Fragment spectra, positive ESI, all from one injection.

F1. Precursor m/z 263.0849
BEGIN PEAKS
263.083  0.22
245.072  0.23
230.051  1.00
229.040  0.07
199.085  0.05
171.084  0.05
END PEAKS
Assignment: Likely formula C13H14N2O2S ([M+H]+, ion C13H15N2O2S+). RT = 11.8 min.
Ranked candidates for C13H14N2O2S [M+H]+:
- COc1cc(-c2ccccn2)nc(CO)c1SC, p=0.46
- none of these, p=0.54
Peak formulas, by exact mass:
- 263.083 C13H15N2O2S+ (precursor)
- 245.072 C13H13N2OS+
- 229.040 C12H9N2OS+
- 199.085 C12H11N2O+

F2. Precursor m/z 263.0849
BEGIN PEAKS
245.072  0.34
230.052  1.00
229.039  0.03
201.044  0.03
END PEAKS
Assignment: Likely formula C13H14N2O2S ([M+H]+, ion C13H15N2O2S+). RT = 12.0 min.
Ranked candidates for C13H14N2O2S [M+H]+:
- COc1cc(-c2ccccn2)nc(CO)c1SC, p=0.46
- none of these, p=0.54
Peak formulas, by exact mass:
- 245.072 C13H13N2OS+

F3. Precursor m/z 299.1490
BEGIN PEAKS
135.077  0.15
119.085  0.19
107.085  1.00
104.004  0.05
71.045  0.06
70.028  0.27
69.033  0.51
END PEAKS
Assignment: The ion is C15H23O6+. RT = 12.4 min.
Peak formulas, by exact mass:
- 119.085 C9H11+
- 107.085 C8H11+
- 69.033 C4H5O+

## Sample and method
Species: Nocardia sp.
Acquired on: 6530A Q-TOF LC/MS
Preparation in this study: Bacterial extracts at 300 ng/uL, 2 uL injection, reverse phase C18 LC, positive electrospray ionization on an Agilent 6530A Q-TOF.
Run details: latitude and longitude as deposited: 26.59 N, 102.03 W; strain: CC227C
Project: Mexican Actinobacterial Isolates
